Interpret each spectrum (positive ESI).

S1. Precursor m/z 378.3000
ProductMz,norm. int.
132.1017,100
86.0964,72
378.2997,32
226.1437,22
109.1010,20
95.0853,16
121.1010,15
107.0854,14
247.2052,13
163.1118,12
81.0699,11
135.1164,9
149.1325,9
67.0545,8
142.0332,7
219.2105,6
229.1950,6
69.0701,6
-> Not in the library, but it fragments like FA 17:1 amide of leucine offset by -4.0313 = -H4. Ion C23H40NO3+, neutral C23H39NO3. Reads as four fewer hydrogens (two more double bonds or rings). Treat the relationship as a lead only. Observed at 7.8 min.
Peak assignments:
  67.0545 C5H7+
  69.0701 C5H9+
  81.0699 C6H9+
  86.0964 C5H12N+
  95.0853 C7H11+
  107.0854 C8H11+
  109.1010 C8H13+
  121.1010 C9H13+
  132.1017 C6H14NO2+
  135.1164 C10H15+
  149.1325 C11H17+
  229.1950 C17H25+
  247.2052 C17H27O+
  378.2997 C23H40NO3+ precursor

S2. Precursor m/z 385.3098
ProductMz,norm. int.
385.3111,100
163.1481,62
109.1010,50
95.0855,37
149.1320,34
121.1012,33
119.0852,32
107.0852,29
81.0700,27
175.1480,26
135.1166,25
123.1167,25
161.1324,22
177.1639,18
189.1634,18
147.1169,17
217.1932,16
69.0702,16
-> Ion formula C26H41O2+; adduct and structure open. Class: Steroids and steroid derivatives. Confidence 1.00. Observed at 7.8 min.
Peak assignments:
  69.0702 C5H9+
  81.0700 C6H9+
  95.0855 C7H11+
  107.0852 C8H11+
  109.1010 C8H13+
  119.0852 C9H11+
  121.1012 C9H13+
  123.1167 C9H15+
  135.1166 C10H15+
  147.1169 C11H15+
  149.1320 C11H17+
  161.1324 C12H17+
  163.1481 C12H19+
  175.1480 C13H19+
  177.1639 C13H21+
  189.1634 C14H21+
  385.3111 C26H41O2+ precursor

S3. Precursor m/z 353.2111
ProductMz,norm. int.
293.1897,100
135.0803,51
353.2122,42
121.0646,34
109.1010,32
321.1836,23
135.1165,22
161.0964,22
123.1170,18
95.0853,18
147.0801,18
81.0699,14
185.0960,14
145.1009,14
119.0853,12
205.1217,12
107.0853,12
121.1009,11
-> Ion formula C23H29O3+; adduct and structure open. Confidence 0.99. Observed at 7.8 min.
Peak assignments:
  81.0699 C6H9+
  95.0853 C7H11+
  107.0853 C8H11+
  109.1010 C8H13+
  119.0853 C9H11+
  121.0646 C8H9O+
  121.1009 C9H13+
  123.1170 C9H15+
  135.0803 C9H11O+
  135.1165 C10H15+
  145.1009 C11H13+
  147.0801 C10H11O+
  161.0964 C11H13O+
  185.0960 C13H13O+
  205.1217 C13H17O2+
  293.1897 C21H25O+
  321.1836 C22H25O2+
  353.2122 C23H29O3+ precursor

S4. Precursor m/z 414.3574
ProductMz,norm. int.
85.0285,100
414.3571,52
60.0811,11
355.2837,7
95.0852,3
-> Lipid: CAR 17:0 (C24H47NO4, [M+H]+). Observed at 7.7 min.
Peak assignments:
  60.0811 C3H10N+
  85.0285 C4H5O2+
  355.2837 C21H39O4+
  414.3571 C24H48NO4+ precursor

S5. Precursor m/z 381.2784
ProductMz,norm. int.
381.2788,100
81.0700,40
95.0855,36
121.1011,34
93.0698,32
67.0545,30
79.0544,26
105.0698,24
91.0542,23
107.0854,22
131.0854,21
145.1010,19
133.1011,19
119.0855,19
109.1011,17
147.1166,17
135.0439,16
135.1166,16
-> Ion formula C26H37O2+; adduct and structure open. Confidence 0.97. Observed at 7.7 min.
Peak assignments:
  67.0545 C5H7+
  79.0544 C6H7+
  81.0700 C6H9+
  91.0542 C7H7+
  93.0698 C7H9+
  95.0855 C7H11+
  105.0698 C8H9+
  107.0854 C8H11+
  109.1011 C8H13+
  119.0855 C9H11+
  121.1011 C9H13+
  131.0854 C10H11+
  133.1011 C10H13+
  135.0439 C8H7O2+
  135.1166 C10H15+
  145.1010 C11H13+
  147.1166 C11H15+
  381.2788 C26H37O2+ precursor

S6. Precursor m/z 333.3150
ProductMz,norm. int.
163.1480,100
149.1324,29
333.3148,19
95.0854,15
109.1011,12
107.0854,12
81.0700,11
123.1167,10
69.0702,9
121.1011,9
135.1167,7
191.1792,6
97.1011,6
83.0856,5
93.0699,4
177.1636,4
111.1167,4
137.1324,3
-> Ion formula C23H41O+; adduct and structure open. Class: Prenol lipids. Confidence 0.99. Observed at 7.9 min.
Peak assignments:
  69.0702 C5H9+
  81.0700 C6H9+
  83.0856 C6H11+
  93.0699 C7H9+
  95.0854 C7H11+
  97.1011 C7H13+
  107.0854 C8H11+
  109.1011 C8H13+
  111.1167 C8H15+
  121.1011 C9H13+
  123.1167 C9H15+
  135.1167 C10H15+
  149.1324 C11H17+
  163.1480 C12H19+
  177.1636 C13H21+
  191.1792 C14H23+
  333.3148 C23H41O+ precursor

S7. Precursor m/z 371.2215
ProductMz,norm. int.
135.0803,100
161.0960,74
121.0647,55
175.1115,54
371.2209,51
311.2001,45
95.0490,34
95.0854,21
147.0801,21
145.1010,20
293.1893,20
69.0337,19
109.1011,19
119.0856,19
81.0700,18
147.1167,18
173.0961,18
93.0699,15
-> Ion formula C23H31O4+; adduct and structure open. Confidence 1.00. Observed at 7.7 min.
Peak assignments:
  69.0337 C4H5O+
  81.0700 C6H9+
  93.0699 C7H9+
  95.0490 C6H7O+
  95.0854 C7H11+
  109.1011 C8H13+
  119.0856 C9H11+
  121.0647 C8H9O+
  135.0803 C9H11O+
  145.1010 C11H13+
  147.0801 C10H11O+
  147.1167 C11H15+
  161.0960 C11H13O+
  173.0961 C12H13O+
  175.1115 C12H15O+
  293.1893 C21H25O+
  311.2001 C21H27O2+
  371.2209 C23H31O4+ precursor

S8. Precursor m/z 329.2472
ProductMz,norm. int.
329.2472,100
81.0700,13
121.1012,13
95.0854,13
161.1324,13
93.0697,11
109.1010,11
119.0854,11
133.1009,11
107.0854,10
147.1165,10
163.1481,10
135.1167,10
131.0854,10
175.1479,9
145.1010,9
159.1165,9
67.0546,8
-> Ion formula C22H33O2+; adduct and structure open. Class: Fatty Acyls. Confidence 1.00. Observed at 7.8 min.
Peak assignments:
  67.0546 C5H7+
  81.0700 C6H9+
  93.0697 C7H9+
  95.0854 C7H11+
  107.0854 C8H11+
  109.1010 C8H13+
  119.0854 C9H11+
  121.1012 C9H13+
  131.0854 C10H11+
  133.1009 C10H13+
  135.1167 C10H15+
  145.1010 C11H13+
  147.1165 C11H15+
  159.1165 C12H15+
  161.1324 C12H17+
  163.1481 C12H19+
  175.1479 C13H19+
  329.2472 C22H33O2+ precursor

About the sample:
Source given for the study: environmental samples
Acquired on: Q Exactive
Method: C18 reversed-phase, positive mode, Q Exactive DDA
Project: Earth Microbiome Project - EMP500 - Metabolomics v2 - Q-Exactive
